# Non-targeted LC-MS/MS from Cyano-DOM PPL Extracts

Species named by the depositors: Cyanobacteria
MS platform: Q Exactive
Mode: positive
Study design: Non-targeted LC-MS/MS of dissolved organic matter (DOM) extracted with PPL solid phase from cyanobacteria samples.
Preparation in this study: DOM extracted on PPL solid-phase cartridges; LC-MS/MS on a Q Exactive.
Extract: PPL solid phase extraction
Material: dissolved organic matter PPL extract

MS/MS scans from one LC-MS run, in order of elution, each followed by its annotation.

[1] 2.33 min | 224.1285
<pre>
224.128, 100 C12H18NO3+ (precursor)
165.055, 33 C9H9O3+ loss of C3H9N
159.969, 12
141.959, 10
121.065, 14 C8H9O+
113.964, 7
93.070, 20 C7H9+
79.054, 6 C6H7+
60.081, 6 C3H10N+
58.065, 10 C3H8N+
</pre>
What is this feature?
Ion formula C12H18NO3+; adduct and structure open. Confidence 1.00.

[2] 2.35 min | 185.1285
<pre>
185.128, 32 C9H17N2O2+ (precursor)
143.118, 17 C7H15N2O+ loss of C2H2O
126.091, 100 C7H12NO+ loss of C2H5NO
125.107, 27 C7H13N2+ loss of C2H4O2
100.076, 7 C5H10NO+ loss of C4H7NO
98.060, 5 C5H8NO+ loss of C4H9NO
</pre>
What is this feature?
Ion formula C9H17N2O2+; adduct and structure open. Likely class: Pyrrolidines. Confidence 1.00.

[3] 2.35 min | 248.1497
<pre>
248.149, 14 C11H22NO5+ (precursor)
230.139, 18 C11H20NO4+ loss of H2O
213.136, 6
213.076, 6
185.081, 7 C9H13O4+ loss of C2H9NO
101.060, 100 C5H9O2+
</pre>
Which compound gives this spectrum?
Ion formula C11H22NO5+; adduct and structure open. Confidence 0.99.

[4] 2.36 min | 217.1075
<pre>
217.107, 100 C10H17O5+ (precursor)
199.096, 33 C10H15O4+ loss of H2O
173.081, 97 C8H13O4+ loss of C2H4O
155.070, 90 C8H11O3+ loss of C2H6O2
139.075, 43 C8H11O2+ loss of C2H6O3
129.055, 19 C6H9O3+ loss of C4H8O2
111.081, 41 C7H11O+
111.044, 66 C6H7O2+
97.065, 42 C6H9O+
89.060, 18 C4H9O2+
</pre>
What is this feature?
Ion formula C10H17O5+; adduct and structure open. Confidence 0.98.

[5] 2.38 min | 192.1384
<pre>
192.138, 100 C12H18NO+ (precursor)
157.086, 3
139.075, 3
133.065, 49 C9H9O+ loss of C3H9N
111.081, 2 C7H11O+ loss of C5H7N
105.070, 9 C8H9+ loss of C4H9NO
97.065, 7 C6H9O+ loss of C6H9N
58.065, 13 C3H8N+
</pre>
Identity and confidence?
Ion formula C12H18NO+; adduct and structure open. Confidence 0.98.
Candidates for C12H18NO [M]+, with the chance of each: (4-acetylphenyl)methyl-trimethylazanium, CC(=O)c1ccc(C[N+](C)(C)C)cc1, p=40%; trimethyl-(2-oxo-1-phenylpropyl)azanium, CC(=O)C(c1ccccc1)[N+](C)(C)C, p=4%; something else, p=56%

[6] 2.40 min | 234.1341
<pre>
217.107, 95 C10H17O5+ loss of NH3
199.096, 100 C10H15O4+ loss of H2O + NH3
181.086, 31 C10H13O3+ loss of 2 H2O + NH3
173.081, 32 C8H13O4+ loss of C2H7NO
171.102, 26 C9H15O3+ loss of CH5NO2
155.070, 22 C8H11O3+ loss of C2H9NO2
153.091, 42 C9H13O2+ loss of CH7NO3
139.075, 92 C8H11O2+ loss of C2H9NO3
111.081, 61 C7H11O+
97.065, 98 C6H9O+
</pre>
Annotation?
Likely formula C10H16O5 ([M+NH4]+, ion C10H20NO5+). Confidence 0.99.

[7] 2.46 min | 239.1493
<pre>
239.149, 12 C10H23O6+ (precursor)
177.112, 4 C8H17O4+ loss of C2H6O2
133.086, 39 C6H13O3+
89.060, 100 C4H9O2+
</pre>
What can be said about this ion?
Ion formula C10H23O6+; adduct and structure open. Likely class: Organooxygen compounds. May be an in-source fragment. Confidence 1.00.

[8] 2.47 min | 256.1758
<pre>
239.149, 78 C10H23O6+ loss of NH3
177.112, 9 C8H17O4+ (piece *CCOCCOCCOCCO)
151.097, 5 C6H15O4+ (piece *OCCOCCOCCO)
133.086, 59 C6H13O3+ (piece *CCOCCOCCO)
89.060, 100 C4H9O2+ (piece *CCOCCO)
</pre>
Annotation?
[M+NH4]+ of C10H22O6: pentaethylene glycol, OCCOCCOCCOCCOCCO. Likely class: Organooxygen compounds. Confidence 0.91.
Candidates for C10H22O6 [M+NH4]+, with the chance of each: pentaethylene glycol, OCCOCCOCCOCCOCCO, p=91%; something else, p=9%

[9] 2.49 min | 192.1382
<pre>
192.138, 100 C12H18NO+ (precursor)
133.065, 51 C9H9O+ loss of C3H9N
105.070, 9 C8H9+ loss of C4H9NO
58.065, 14 C3H8N+
</pre>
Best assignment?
Ion formula C12H18NO+; adduct and structure open. Confidence 0.91.
Candidates for C12H18NO [M]+, with the chance of each: (4-acetylphenyl)methyl-trimethylazanium, CC(=O)c1ccc(C[N+](C)(C)C)cc1, p=30%; something else, p=70%

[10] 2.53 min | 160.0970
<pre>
160.097, 22 C7H14NO3+ (precursor)
142.086, 63 C7H12NO2+ loss of H2O
114.092, 22 C6H12NO+ loss of CH2O2
113.964, 6
98.097, 100 C6H12N+ loss of CH2O3
</pre>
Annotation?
Likely formula C7H13NO3 ([M+H]+, ion C7H14NO3+). Confidence 0.92.
Candidates for C7H13NO3 [M+H]+, with the chance of each: 7-amino-3-oxoheptanoic acid, NCCCCC(=O)CC(=O)O, p=10%; something else, p=90%

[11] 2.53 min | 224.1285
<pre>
224.128, 100 C12H18NO3+ (precursor)
165.055, 32 C9H9O3+ loss of C3H9N
159.969, 17
141.959, 14
121.065, 16 C8H9O+
113.964, 11
93.070, 19 C7H9+
79.054, 6 C6H7+
60.081, 6 C3H10N+
58.065, 9 C3H8N+
</pre>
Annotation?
Ion formula C12H18NO3+; adduct and structure open. Confidence 1.00.

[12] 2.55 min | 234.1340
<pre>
217.107, 100 C10H17O5+ loss of NH3
199.097, 54 C10H15O4+ loss of H2O + NH3
199.060, 25
181.086, 34 C10H13O3+ loss of 2 H2O + NH3
173.081, 37 C8H13O4+ loss of C2H7NO
171.065, 33 C8H11O4+ loss of C2H9NO
139.075, 23 C8H11O2+ loss of C2H9NO3
111.081, 24 C7H11O+
111.044, 33 C6H7O2+
97.065, 38 C6H9O+
</pre>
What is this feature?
Likely formula C10H16O5 ([M+NH4]+, ion C10H20NO5+). Confidence 0.97.

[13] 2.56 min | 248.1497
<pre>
248.147, 36 C11H22NO5+ (precursor)
213.112, 80 C11H17O4+ loss of H2O + NH3
213.076, 49
195.101, 100 C11H15O3+ loss of 2 H2O + NH3
171.102, 92 C9H15O3+ loss of C2H7NO2
155.070, 45 C8H11O3+ loss of C3H11NO2
153.091, 58 C9H13O2+ loss of C2H9NO3
149.096, 42 C10H13O+ loss of CH9NO4
113.060, 62 C6H9O2+
101.060, 64 C5H9O2+
</pre>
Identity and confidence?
Likely formula C11H18O5 ([M+NH4]+, ion C11H22NO5+). Confidence 0.87.

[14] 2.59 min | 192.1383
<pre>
192.138, 100 C12H18NO+ (precursor)
133.065, 51 C9H9O+ loss of C3H9N
105.070, 10 C8H9+ loss of C4H9NO
58.065, 14 C3H8N+
</pre>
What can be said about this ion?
Ion formula C12H18NO+; adduct and structure open. Confidence 0.91.
Candidates for C12H18NO [M]+, with the chance of each: (4-acetylphenyl)methyl-trimethylazanium, CC(=O)c1ccc(C[N+](C)(C)C)cc1, p=30%; something else, p=70%

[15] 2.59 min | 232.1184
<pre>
232.118, 8 C10H18NO5+ (precursor)
197.081, 100 C10H13O4+ loss of H2O + NH3
179.070, 7 C10H11O3+ loss of 2 H2O + NH3
151.075, 76 C9H11O2+ loss of CH7NO3
137.060, 6 C8H9O2+ loss of C2H9NO3
109.065, 16 C7H9O+
101.060, 44 C5H9O2+
86.060, 11 C4H8NO+
</pre>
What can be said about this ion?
Ion formula C10H18NO5+; adduct and structure open. Confidence 1.00.

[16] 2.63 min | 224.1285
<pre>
224.128, 100 C12H18NO3+ (precursor)
165.055, 32 C9H9O3+ loss of C3H9N
159.969, 24
141.959, 19
121.065, 14 C8H9O+
113.964, 14
93.070, 18 C7H9+
72.937, 5
60.081, 5 C3H10N+
58.065, 9 C3H8N+
</pre>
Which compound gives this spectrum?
Ion formula C12H18NO3+; adduct and structure open. Confidence 1.00.

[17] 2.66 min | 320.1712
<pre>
285.133, 45 C14H21O6+ loss of H2O + NH3
199.096, 77 C10H15O4+
185.081, 70 C9H13O4+
183.101, 100 C10H15O3+
181.086, 48
145.050, 73 C6H9O4+
141.054, 38 C7H9O3+
127.039, 62 C6H7O3+
103.039, 41 C4H7O3+
97.065, 40 C6H9O+
</pre>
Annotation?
Likely formula C14H22O7 ([M+NH4]+, ion C14H26NO7+). Confidence 0.91.

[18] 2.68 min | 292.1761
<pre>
257.102, 95
239.092, 75
211.096, 100 C11H15O4+ loss of C2H11NO2
197.081, 46 C10H13O4+ loss of C3H13NO2
169.086, 48
165.091, 46 C10H13O2+
151.075, 52 C9H11O2+
109.065, 46 C7H9O+
97.065, 51 C6H9O+
74.096, 50 C4H12N+
</pre>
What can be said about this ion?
Ion formula C13H26NO6+; adduct and structure open. This ion alone may not settle the call. Confidence 0.91.

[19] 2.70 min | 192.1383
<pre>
192.138, 100 C12H18NO+ (precursor)
133.065, 52 C9H9O+ loss of C3H9N
105.070, 10 C8H9+ loss of C4H9NO
58.065, 14 C3H8N+
</pre>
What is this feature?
Ion formula C12H18NO+; adduct and structure open. Confidence 0.91.
Candidates for C12H18NO [M]+, with the chance of each: (4-acetylphenyl)methyl-trimethylazanium, CC(=O)c1ccc(C[N+](C)(C)C)cc1, p=30%; something else, p=70%

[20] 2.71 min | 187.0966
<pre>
169.085, 24 C9H13O3+ loss of H2O
141.091, 33 C8H13O2+ loss of CH2O2
129.055, 100 C6H9O3+ loss of C3H6O
127.075, 18 C7H11O2+ loss of C2H4O2
123.080, 24
111.044, 30 C6H7O2+ loss of C3H8O2
109.065, 37 C7H9O+ loss of C2H6O3
99.081, 17 C6H11O+ loss of C3H4O3
83.049, 20 C5H7O+
81.070, 32 C6H9+
</pre>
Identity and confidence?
Ion formula C9H15O4+; adduct and structure open. Confidence 1.00.

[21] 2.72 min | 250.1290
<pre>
233.139, 9
215.092, 10 C10H15O5+ loss of H2O + NH3
187.096, 11 C9H15O4+ loss of CH5NO2
169.086, 38 C9H13O3+ loss of CH7NO3
155.070, 14 C8H11O3+ loss of C2H9NO3
123.080, 9
115.076, 100 C6H11O2+
109.065, 25 C7H9O+
103.039, 10 C4H7O3+
97.065, 14 C6H9O+
</pre>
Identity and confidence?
Ion formula C10H20NO6+; adduct and structure open. Confidence 1.00.

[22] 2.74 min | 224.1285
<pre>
224.128, 100 C12H18NO3+ (precursor)
165.055, 21 C9H9O3+ loss of C3H9N
159.969, 27
152.071, 35 C8H10NO2+ loss of C4H8O
141.959, 23
124.076, 8 C7H10NO+
121.065, 12 C8H9O+
113.964, 16
93.070, 14 C7H9+
73.065, 7 C4H9O+
</pre>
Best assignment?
Ion formula C12H18NO3+; adduct and structure open. Confidence 1.00.

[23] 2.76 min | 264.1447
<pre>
247.118, 13 C11H19O6+ loss of NH3
229.107, 9 C11H17O5+ loss of H2O + NH3
183.101, 28 C10H15O3+ loss of CH7NO3
169.086, 100 C9H13O3+ loss of C2H9NO3
145.086, 44 C7H13O3+
127.075, 29 C7H11O2+
123.080, 15
109.065, 16 C7H9O+
103.039, 42 C4H7O3+
99.081, 11 C6H11O+
</pre>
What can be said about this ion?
Ion formula C11H22NO6+; adduct and structure open. Confidence 0.99.

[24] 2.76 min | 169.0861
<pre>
169.086, 20 C9H13O3+ (precursor)
151.076, 8 C9H11O2+ loss of H2O
141.091, 6
127.075, 6 C7H11O2+ loss of C2H2O
123.081, 57
113.060, 7
111.081, 10 C7H11O+ loss of C2H2O2
111.044, 11 C6H7O2+ loss of C3H6O
109.065, 100 C7H9O+ loss of C2H4O2
81.070, 31 C6H9+ loss of C3H4O3
</pre>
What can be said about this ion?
Level 3: related to the [M+H-H2O]+ ion of 3-hydroxy-4,6-nonadienoic acid, CCC=CC=CC(O)CC(=O)O, with +O (+15.9949 Da). Ion formula C9H13O3+. Treat the relationship as a lead only. Possibly an in-source product of 20.

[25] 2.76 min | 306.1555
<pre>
271.118, 5 C13H19O6+ loss of H2O + NH3
243.123, 29 C12H19O5+ loss of CH5NO2
225.112, 14 C12H17O4+ loss of CH7NO3
207.102, 5 C12H15O3+ loss of CH9NO4
185.081, 100 C9H13O4+
179.106, 7 C11H15O2+
143.070, 6 C7H11O3+
139.075, 8 C8H11O2+
115.076, 9 C6H11O2+
97.065, 7 C6H9O+
</pre>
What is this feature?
Likely formula C13H20O7 ([M+NH4]+, ion C13H24NO7+). Confidence 0.84.

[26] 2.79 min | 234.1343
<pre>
217.107, 19 C10H17O5+ loss of NH3
216.139, 12
199.096, 65 C10H15O4+ loss of H2O + NH3
188.143, 29
181.086, 9 C10H13O3+ loss of 2 H2O + NH3
162.091, 29 C10H12NO+ loss of H8O4
141.054, 100 C7H9O3+ loss of C3H11NO2
139.075, 14 C8H11O2+ loss of C2H9NO3
111.081, 10 C7H11O+
97.065, 23 C6H9O+
</pre>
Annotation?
Ion formula C10H20NO5+; adduct and structure open. Confidence 1.00.

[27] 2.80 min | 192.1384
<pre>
192.138, 100 C12H18NO+ (precursor)
133.065, 52 C9H9O+ loss of C3H9N
105.070, 10 C8H9+ loss of C4H9NO
58.065, 14 C3H8N+
</pre>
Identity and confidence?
Ion formula C12H18NO+; adduct and structure open. Confidence 0.91.
Candidates for C12H18NO [M]+, with the chance of each: (4-acetylphenyl)methyl-trimethylazanium, CC(=O)c1ccc(C[N+](C)(C)C)cc1, p=30%; something else, p=70%

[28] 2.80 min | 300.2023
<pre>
283.175, 53 C12H27O7+ loss of NH3
177.112, 17
133.086, 54 C6H13O3+ (piece *CCOCCOCCO)
89.060, 100 C4H9O2+ (piece *CCOCCO)
</pre>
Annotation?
[M+NH4]+ of C12H26O7: Hexaethylene glycol, OCCOCCOCCOCCOCCOCCO. Likely class: Organooxygen compounds. Confidence 0.95.
Candidates for C12H26O7 [M+NH4]+, with the chance of each: Hexaethylene glycol, OCCOCCOCCOCCOCCOCCO, p=95%; something else, p=5%

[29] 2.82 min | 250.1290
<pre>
233.102, 18 C10H17O6+ loss of NH3
215.092, 26 C10H15O5+ loss of H2O + NH3
197.117, 8
187.096, 28 C9H15O4+ loss of CH5NO2
169.086, 100 C9H13O3+ loss of CH7NO3
155.070, 9 C8H11O3+ loss of C2H9NO3
127.075, 11 C7H11O2+
123.080, 8
109.065, 40 C7H9O+
97.065, 6 C6H9O+
</pre>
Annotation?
Ion formula C10H20NO6+; adduct and structure open. Confidence 1.00.

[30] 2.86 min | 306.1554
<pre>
306.157, 14 C13H24NO7+ (precursor)
289.128, 31 C13H21O7+ loss of NH3
243.123, 25 C12H19O5+ loss of CH5NO2
225.112, 17 C12H17O4+ loss of CH7NO3
185.081, 85 C9H13O4+
169.086, 21 C9H13O3+
167.070, 17 C9H11O3+
145.050, 85 C6H9O4+
127.039, 100 C6H7O3+
83.049, 21 C5H7O+
</pre>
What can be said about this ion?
Likely formula C13H20O7 ([M+NH4]+, ion C13H24NO7+). Confidence 0.94.

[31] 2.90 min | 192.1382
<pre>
192.138, 100 C12H18NO+ (precursor)
133.065, 52 C9H9O+ loss of C3H9N
105.070, 10 C8H9+ loss of C4H9NO
100.112, 8 C6H14N+ loss of C6H4O
91.054, 18 C7H7+
58.065, 13 C3H8N+
</pre>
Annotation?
Ion formula C12H18NO+; adduct and structure open. Confidence 0.91.
Candidates for C12H18NO [M]+, with the chance of each: (4-acetylphenyl)methyl-trimethylazanium, CC(=O)c1ccc(C[N+](C)(C)C)cc1, p=30%; something else, p=70%

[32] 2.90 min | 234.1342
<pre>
217.107, 28 C10H17O5+ loss of NH3
199.096, 100 C10H15O4+ loss of H2O + NH3
181.086, 35 C10H13O3+ loss of 2 H2O + NH3
171.102, 26 C9H15O3+ loss of CH5NO2
163.075, 18 C10H11O2+ loss of H9NO3
153.091, 30 C9H13O2+ loss of CH7NO3
139.075, 24 C8H11O2+ loss of C2H9NO3
115.076, 20 C6H11O2+
111.081, 21 C7H11O+
97.065, 24 C6H9O+
</pre>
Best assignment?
Likely formula C10H16O5 ([M+NH4]+, ion C10H20NO5+). Confidence 0.93.

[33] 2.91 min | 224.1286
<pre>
224.128, 100 C12H18NO3+ (precursor)
200.972, 6
165.055, 30 C9H9O3+ loss of C3H9N
159.969, 25
141.959, 20
121.065, 15 C8H9O+
113.964, 16
93.070, 18 C7H9+
79.054, 5 C6H7+
58.065, 8 C3H8N+
</pre>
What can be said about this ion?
Ion formula C12H18NO3+; adduct and structure open. Confidence 1.00.

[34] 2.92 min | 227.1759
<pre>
227.175, 50 C12H23N2O2+ (precursor)
209.165, 24 C12H21N2O+ loss of H2O
100.112, 100 C6H14N+
83.086, 4 C6H11+
</pre>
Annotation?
Ion formula C12H23N2O2+; adduct and structure open. Confidence 1.00.

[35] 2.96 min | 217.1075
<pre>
217.107, 93 C10H17O5+ (precursor)
199.097, 55 C10H15O4+ loss of H2O
181.086, 30 C10H13O3+ loss of 2 H2O
173.081, 100 C8H13O4+ loss of C2H4O
155.070, 86 C8H11O3+ loss of C2H6O2
153.091, 31 C9H13O2+ loss of CH2O2 + H2O
139.075, 53 C8H11O2+ loss of C2H6O3
111.081, 54 C7H11O+
111.044, 61 C6H7O2+
97.065, 72 C6H9O+
</pre>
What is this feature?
Ion formula C10H17O5+; adduct and structure open. Confidence 0.98.

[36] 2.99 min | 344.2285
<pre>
327.201, 43 C14H31O8+ loss of NH3
177.112, 17 C8H17O4+ (piece *CCOCCOCCOCCO)
133.086, 64 C6H13O3+ (piece *CCOCCOCCO)
89.060, 100 C4H9O2+ (piece *CCOCCO)
</pre>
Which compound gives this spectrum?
[M+NH4]+ of C14H30O8: heptaethylene glycol, OCCOCCOCCOCCOCCOCCOCCO. Likely class: Organooxygen compounds. Confidence 0.96.
Candidates for C14H30O8 [M+NH4]+, with the chance of each: heptaethylene glycol, OCCOCCOCCOCCOCCOCCOCCO, p=96%; something else, p=4%

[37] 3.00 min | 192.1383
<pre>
192.138, 100 C12H18NO+ (precursor)
133.065, 50 C9H9O+ loss of C3H9N
105.070, 10 C8H9+ loss of C4H9NO
91.054, 4 C7H7+
58.065, 13 C3H8N+
</pre>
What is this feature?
Ion formula C12H18NO+; adduct and structure open. Confidence 0.91.
Candidates for C12H18NO [M]+, with the chance of each: (4-acetylphenyl)methyl-trimethylazanium, CC(=O)c1ccc(C[N+](C)(C)C)cc1, p=30%; something else, p=70%

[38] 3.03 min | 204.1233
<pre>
187.096, 5 C9H15O4+ loss of NH3
176.082, 4
169.086, 91 C9H13O3+ loss of H2O + NH3
159.055, 10
141.091, 11 C8H13O2+ loss of CH5NO2
127.075, 7 C7H11O2+ loss of C2H7NO2
123.081, 21
111.044, 9 C6H7O2+ loss of C3H11NO2
109.065, 100 C7H9O+ loss of C2H9NO3
81.070, 11 C6H9+
</pre>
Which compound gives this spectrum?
Ion formula C9H18NO4+; adduct and structure open. Likely class: Lactones. Confidence 1.00.
